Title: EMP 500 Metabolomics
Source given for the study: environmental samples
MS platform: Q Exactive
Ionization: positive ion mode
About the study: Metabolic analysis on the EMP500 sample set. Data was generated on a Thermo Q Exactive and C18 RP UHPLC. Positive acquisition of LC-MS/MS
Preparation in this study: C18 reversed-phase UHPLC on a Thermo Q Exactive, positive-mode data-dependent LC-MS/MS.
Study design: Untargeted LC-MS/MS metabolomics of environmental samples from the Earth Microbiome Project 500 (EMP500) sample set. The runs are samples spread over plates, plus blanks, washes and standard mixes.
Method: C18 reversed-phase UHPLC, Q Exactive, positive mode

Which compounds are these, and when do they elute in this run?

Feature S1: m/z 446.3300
{245.1898; 644 C17H25O+ | 201.1276; 812 C14H17O+ | 173.1324; 465 C13H17+ | 161.0965; 491 C11H13O+ | 135.1169; 999 C10H15+ | 135.0805; 631 C9H11O+ | 123.1169; 612 C9H15+ | 109.1014; 407 C8H13+ | 107.0856; 432 C8H11+ | 95.0855; 530 C7H11+ | 93.0700; 664 C7H9+ | 81.0701; 999 C6H9+ | 71.0494; 659 C4H7O+ | 69.0703; 365 C5H9+}
-> Formula C24H47NO4S ([M+H]+), rings plus double bonds: 2. No structure assigned. Retention time: 5.1 min.

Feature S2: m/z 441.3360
{405.3099; 424 | 219.1747; 344 C15H23O+ | 161.1330; 378 C12H17+ | 135.1170; 368 C10H15+ | 133.1015; 340 C10H13+ | 123.1168; 689 C9H15+ | 121.1013; 512 C9H13+ | 109.1011; 721 C8H13+ | 107.0855; 524 C8H11+ | 95.0855; 999 C7H11+ | 93.0700; 345 C7H9+ | 83.0857; 559 C6H11+ | 81.0700; 724 C6H9+ | 69.0702; 568 C5H9+}
-> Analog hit: Beta-Boswellic acid | CC1CCC2(C)CCC3(C)C(=CCC4C5(C)CCC(O)C(C)(C(=O)O)C5CCC43C)C2C1C | [M+H-H2O]+ | delta +1.9793 | +O -CH2. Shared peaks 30, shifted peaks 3. That gives C29H45O3+. The link is tentative. Retention time: 5.6 min.

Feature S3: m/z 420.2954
{147.1017; 77 C7H15O3+ | 143.1068; 723 C8H15O2+ | 129.0910; 999 C7H13O2+ | 125.0964; 104 C8H13O+ | 121.1011; 82 C9H13+ | 115.0756; 260 C6H11O2+ | 111.0805; 836 C7H11O+ | 97.1016; 75 C7H13+ | 97.0648; 250 C6H9O+ | 83.0857; 590 C6H11+ | 81.0702; 60 C6H9+ | 69.0702; 406 C5H9+ | 55.0547; 132 C4H7+ | 55.0183; 79 C3H3O+}
-> C21H42NO7+; most likely C21H38O7 as [M+NH4]+. No structure assigned. Retention time: 4.7 min.

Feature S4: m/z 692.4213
{211.1329; 98 C12H19O3+ | 197.1174; 109 C11H17O3+ | 183.1018; 191 C10H15O3+ | 129.0910; 346 C7H13O2+ | 115.0754; 408 C6H11O2+ | 111.0805; 356 C7H11O+ | 101.0598; 340 C5H9O2+ | 97.0649; 595 C6H9O+ | 83.0857; 95 C6H11+ | 83.0493; 999 C5H7O+ | 69.0702; 173 C5H9+ | 69.0338; 128 C4H5O+ | 55.0547; 115 C4H7+ | 55.0183; 114 C3H3O+}
-> C34H62NO13+; most likely C34H58O13 as [M+NH4]+. No structure assigned. Retention time: 5.2 min.

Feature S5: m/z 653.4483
{653.4482; 46 C34H61N4O8+ (precursor) | 625.4539; 123 C33H61N4O7+ loss of CO | 341.2436; 129 C18H33N2O4+ | 327.2281; 84 C17H31N2O4+ | 313.2480; 117 C17H33N2O3+ | 299.2327; 111 C16H31N2O3+ | 285.2173; 74 C15H29N2O3+ | 228.1597; 143 C12H22NO3+ | 172.1332; 31 | 146.1178; 49 C7H16NO2+ | 101.1154; 31 | 100.1121; 999 C6H14N+ | 86.0966; 287 C5H12N+ | 72.0811; 56 C4H10N+}
-> C34H61N4O8+; most likely C34H60N4O8 as [M+H]+. No structure assigned. Likely class: Peptidomimetics. Retention time: 5.3 min.
Structure candidates for C34H60N4O8 [M+H]+, most likely first: CC(C)CC1NC(=O)C(C(C)C)NC(=O)C(C(C)C)OC(=O)C(CC(C)C)N(C)C(=O)C(C(C)C)NC(=O)C(CC(C)C)OC1=O, p=0.10 | Sporidesmolide II, CCC(C)C1N=C(O)C(C(C)C)OC(=O)C(CC(C)C)N(C)C(=O)C(C(C)C)N=C(O)C(C(C)C)OC(=O)C(CC(C)C)N=C1O, p=0.08 | other, p=0.82

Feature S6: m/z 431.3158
{431.3161; 999 C27H43O4+ (precursor) | 413.3034; 343 C27H41O3+ loss of H2O | 395.2942; 193 C27H39O2+ loss of 2 H2O | 133.1014; 127 C10H13+ | 121.1014; 183 C9H13+ | 119.0857; 196 C9H11+ | 109.1013; 201 C8H13+ | 107.0859; 153 C8H11+ | 95.0856; 240 C7H11+ | 93.0699; 133 C7H9+ | 83.0856; 226 C6H11+ | 81.0701; 206 C6H9+ | 69.0702; 786 C5H9+ | 57.0704; 183 C4H9+}
-> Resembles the [M+H]+ spectrum of Ergosterol peroxide (CC(C)C(C)C=CC(C)C1CCC2C1(C)CCC1C23C=CC2(CC(O)CCC12C)OO3, m/z 429.3363); the precursor differs by +O -CH2. (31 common, 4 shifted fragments) Formula C27H42O4, [M+H]+. The link is tentative. Retention time: 5.0 min.

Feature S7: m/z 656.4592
{639.4324; 102 C33H59N4O8+ loss of NH3 | 611.4388; 146 C32H59N4O7+ loss of CH3NO | 458.3226; 58 C23H44N3O6+ loss of C10H18N2O2 | 440.3123; 34 | 327.2275; 232 C17H31N2O4+ | 299.2323; 226 C16H31N2O3+ | 285.2167; 112 C15H29N2O3+ | 228.1595; 148 C12H22NO3+ | 172.1331; 50 C9H18NO2+ | 154.1227; 30 | 146.1177; 50 C7H16NO2+ | 100.1121; 999 C6H14N+ | 86.0965; 244 C5H12N+ | 72.0810; 130 C4H10N+}
-> C33H62N5O8+; most likely C33H58N4O8 as [M+NH4]+. No structure assigned. Retention time: 5.1 min.
Structure candidates for C33H58N4O8 [M+NH4]+, most likely first: CC(C)CC1NC(=O)C(C(C)C)NC(=O)CC(C)COC(=O)C(CC(C)C)N(C)C(=O)C(C(C)C)NC(=O)C(C(C)C)OC1=O, p=0.16 | Sporidesmolide-I, CC(C)CC1N=C(O)C(C(C)C)N=C(O)C(C(C)C)OC(=O)C(CC(C)C)N(C)C(=O)C(C(C)C)N=C(O)C(C(C)C)OC1=O, p=0.07 | other, p=0.77

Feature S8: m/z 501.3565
{455.3526; 543 C30H47O3+ loss of CH2O2 | 395.3317; 974 C28H43O+ loss of C3H6O4 | 247.1695; 594 C16H23O2+ | 203.1794; 441 C15H23+ | 191.1797; 895 C14H23+ | 189.1636; 439 C14H21+ | 187.1480; 890 C14H19+ | 175.1480; 464 C13H19+ | 173.1326; 999 C13H17+ | 163.1482; 756 C12H19+ | 161.1327; 613 C12H17+ | 159.1169; 607 C12H15+ | 109.1013; 528 C8H13+ | 95.0855; 705 C7H11+}
-> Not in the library, but it fragments like Platanic acid (CC(=O)C1CCC2(C(=O)O)CCC3(C)C(CCC4C5(C)CCC(O)C(C)(C)C5CCC43C)C12) offset by +42.0106 = +C2H2O. (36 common, 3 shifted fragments) That gives C31H48O5 ([M+H]+). The link is tentative. Retention time: 4.7 min.

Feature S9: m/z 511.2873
{511.2881; 999 C25H44NaO9+ (precursor) | 397.2216; 57 | 393.2253; 275 | 379.2099; 70 C19H32NaO6+ loss of C6H12O3 | 369.1895; 105 | 365.1935; 65 C18H30NaO6+ loss of C7H14O3 | 293.1718; 172 C15H26NaO4+ | 279.1570; 79 C14H24NaO4+ | 269.1358; 251 C12H22NaO5+ | 265.1411; 253 C13H22NaO4+ | 251.1259; 111 C12H20NaO4+ | 241.1051; 189 C10H18NaO5+ | 109.1012; 59 C8H13+ | 95.0857; 62 C7H11+}
-> C25H44NaO9+; most likely C25H44O9 as [M+Na]+. No structure assigned. Another ion of the same compound would help confirm this. Retention time: 4.9 min.

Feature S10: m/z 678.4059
{211.1331; 84 C12H19O3+ | 201.1120; 67 C10H17O4+ | 197.1173; 71 C11H17O3+ | 183.1018; 229 C10H15O3+ | 129.0911; 240 C7H13O2+ | 115.0755; 341 C6H11O2+ | 111.0805; 265 C7H11O+ | 101.0598; 370 C5H9O2+ | 97.0649; 552 C6H9O+ | 83.0493; 999 C5H7O+ | 69.0702; 142 C5H9+ | 69.0338; 234 C4H5O+ | 55.0547; 105 C4H7+ | 55.0183; 88 C3H3O+}
-> C33H60NO13+; most likely C33H56O13 as [M+NH4]+. No structure assigned. Retention time: 5.1 min.

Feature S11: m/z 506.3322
{243.1591; 78 C13H23O4+ | 229.1434; 60 C12H21O4+ | 211.1331; 116 C12H19O3+ | 143.1068; 404 C8H15O2+ | 129.0911; 700 C7H13O2+ | 115.0755; 455 C6H11O2+ | 111.0805; 999 C7H11O+ | 101.0598; 351 C5H9O2+ | 97.0649; 264 C6H9O+ | 83.0857; 363 C6H11+ | 83.0493; 542 C5H7O+ | 69.0702; 159 C5H9+ | 55.0547; 162 C4H7+ | 55.0183; 103 C3H3O+}
-> C25H48NO9+; most likely C25H44O9 as [M+NH4]+. No structure assigned. Retention time: 4.9 min.

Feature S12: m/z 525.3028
{525.3032; 999 C26H46NaO9+ (precursor) | 407.2407; 160 C21H36NaO6+ loss of C5H10O3 | 397.2185; 62 C19H34NaO7+ loss of C7H12O2 | 393.2245; 118 C20H34NaO6+ loss of C6H12O3 | 383.2047; 109 | 379.2090; 93 C19H32NaO6+ loss of C7H14O3 | 293.1718; 166 C15H26NaO4+ | 283.1506; 81 C13H24NaO5+ | 279.1563; 251 C14H24NaO4+ | 269.1359; 205 C12H22NaO5+ | 265.1411; 146 C13H22NaO4+ | 255.1204; 152 C11H20NaO5+ | 133.0861; 52 C6H13O3+ | 89.0600; 75 C4H9O2+}
-> C26H46NaO9+; most likely C26H46O9 as [M+Na]+. No structure assigned. Another ion of the same compound would help confirm this. Retention time: 5.0 min.

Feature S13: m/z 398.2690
{398.2696; 905 C25H36NO3+ (precursor) | 380.2578; 326 C25H34NO2+ loss of H2O | 200.0707; 999 C12H10NO2+ loss of C13H26O | 135.1169; 63 C10H15+ | 119.0857; 61 C9H11+ | 109.1013; 139 C8H13+ | 107.0857; 133 C8H11+ | 97.1012; 55 C7H13+ | 95.0856; 183 C7H11+ | 93.0700; 67 C7H9+ | 83.0859; 99 C6H11+ | 81.0702; 160 C6H9+ | 69.0703; 66 C5H9+ | 57.0704; 66 C4H9+}
-> Tentative composition C25H36NO3+. Retention time: 5.4 min.

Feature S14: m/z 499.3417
{453.3380; 277 C30H45O3+ loss of CH2O2 | 393.3151; 354 C28H41O+ loss of C3H6O4 | 247.1691; 742 C16H23O2+ | 233.1538; 247 C15H21O2+ | 205.1590; 369 C14H21O+ | 187.1482; 999 C14H19+ | 173.1326; 254 C13H17+ | 163.1479; 166 C12H19+ | 161.1327; 149 C12H17+ | 159.1166; 231 C12H15+ | 121.1012; 151 C9H13+ | 109.1012; 154 C8H13+ | 95.0856; 153 C7H11+ | 59.0609; 151}
-> C31H47O5+; most likely C31H46O5 as [M+H]+. No structure assigned. Retention time: 5.0 min.

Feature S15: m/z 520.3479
{243.1588; 45 C13H23O4+ | 225.1487; 59 C13H21O3+ | 211.1323; 47 C12H19O3+ | 143.1068; 422 C8H15O2+ | 129.0911; 858 C7H13O2+ | 115.0755; 395 C6H11O2+ | 111.0805; 999 C7H11O+ | 101.0598; 132 C5H9O2+ | 97.0649; 468 C6H9O+ | 83.0857; 379 C6H11+ | 83.0493; 199 C5H7O+ | 69.0702; 267 C5H9+ | 55.0548; 103 C4H7+ | 55.0183; 124 C3H3O+}
-> C26H50NO9+; most likely C26H46O9 as [M+NH4]+. No structure assigned. Retention time: 5.0 min.

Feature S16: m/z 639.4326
{639.4335; 34 C33H59N4O8+ (precursor) | 611.4384; 112 C32H59N4O7+ loss of CO | 458.3228; 43 C23H44N3O6+ loss of C10H15NO2 | 327.2277; 190 C17H31N2O4+ | 299.2324; 198 C16H31N2O3+ | 285.2168; 95 C15H29N2O3+ | 228.1595; 139 C12H22NO3+ | 172.1333; 38 | 154.1228; 27 | 146.1176; 43 C7H16NO2+ | 101.1154; 27 | 100.1121; 999 C6H14N+ | 86.0965; 230 C5H12N+ | 72.0811; 115 C4H10N+}
-> C33H59N4O8+; most likely C33H58N4O8 as [M+H]+. No structure assigned. Retention time: 5.1 min.
Structure candidates for C33H58N4O8 [M+H]+, most likely first: Sporidesmolide-I, CC(C)CC1N=C(O)C(C(C)C)N=C(O)C(C(C)C)OC(=O)C(CC(C)C)N(C)C(=O)C(C(C)C)N=C(O)C(C(C)C)OC1=O, p=0.30 | CC(C)CC1NC(=O)C(C(C)C)NC(=O)CC(C)COC(=O)C(CC(C)C)N(C)C(=O)C(C(C)C)NC(=O)C(C(C)C)OC1=O, p=0.15 | other, p=0.55

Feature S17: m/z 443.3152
{425.3036; 999 C28H41O3+ loss of H2O | 298.2283; 299 | 187.1116; 296 C13H15O+ | 173.0960; 455 C12H13O+ | 135.1169; 230 C10H15+ | 133.1014; 230 C10H13+ | 121.1012; 234 C9H13+ | 121.0648; 248 C8H9O+ | 109.1012; 376 C8H13+ | 107.0856; 233 C8H11+ | 95.0856; 475 C7H11+ | 83.0856; 326 C6H11+ | 81.0700; 381 C6H9+ | 69.0702; 669 C5H9+}
-> Level 3: related to the [M+H]+ ion of Ergosterol peroxide, CC(C)C(C)C=CC(C)C1CCC2C1(C)CCC1C23C=CC2(CC(O)CCC12C)OO3, with +O -H2 (+13.9793 Da). (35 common, 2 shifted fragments) Likely C28H42O4, observed as [M+H]+. Reads as CH2 oxidized to a carbonyl. The formula is firmer than the structure. Retention time: 4.8 min.

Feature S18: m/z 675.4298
{675.4284; 999 C34H60N4NaO8+ (precursor) | 476.2747; 79 | 377.2055; 191 | 147.1170; 119 C11H15+ | 145.1011; 84 C11H13+ | 135.1174; 112 C10H15+ | 133.1010; 115 C10H13+ | 125.0959; 82 C8H13O+ | 119.0857; 205 C9H11+ | 109.1013; 262 C8H13+ | 107.0857; 121 C8H11+ | 95.0857; 230 C7H11+ | 93.0698; 104 C7H9+ | 81.0701; 78 C6H9+}
-> C34H60N4NaO8+; most likely C34H60N4O8 as [M+Na]+. No structure assigned. Likely class: Peptidomimetics. Another ion of the same compound would help confirm this. Retention time: 5.3 min.

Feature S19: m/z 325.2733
{307.2628; 500 C20H35O2+ loss of H2O | 135.1170; 169 C10H15+ loss of C10H22O3 | 123.1168; 339 C9H15+ | 121.1014; 145 C9H13+ | 109.1013; 702 C8H13+ | 97.1012; 178 C7H13+ | 95.0856; 999 C7H11+ | 93.0701; 150 C7H9+ | 83.0857; 198 C6H11+ | 81.0701; 871 C6H9+ | 69.0702; 212 C5H9+ | 67.0546; 460 C5H7+ | 57.0704; 161 C4H9+ | 55.0548; 142 C4H7+}
-> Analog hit: FA 18:2;O | [M+H]+ | delta +28.0313 | +C2H4. (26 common, 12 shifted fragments) Likely C20H36O3, observed as [M+H]+. Suggests C2H4 more (chain two carbons longer, or two methyls). The scaffold is a hypothesis. Retention time: 5.1 min.

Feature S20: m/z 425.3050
{425.3042; 527 C28H41O3+ (precursor) | 407.2916; 344 | 239.1429; 302 | 163.1481; 263 C12H19+ | 133.1015; 222 C10H13+ | 121.1011; 320 C9H13+ | 119.0854; 258 C9H11+ | 109.1013; 376 C8H13+ | 107.0855; 330 C8H11+ | 95.0856; 523 C7H11+ | 93.0699; 258 C7H9+ | 83.0857; 411 C6H11+ | 81.0701; 390 C6H9+ | 69.0702; 999 C5H9+}
-> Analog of Ergosterol peroxide (CC(C)C(C)C=CC(C)C1CCC2C1(C)CCC1C23C=CC2(CC(O)CCC12C)OO3); mass difference -4.0313, -H4. 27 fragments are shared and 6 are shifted. Formula C28H40O3, [M+H]+. The formula is firmer than the structure. Retention time: 5.0 min.
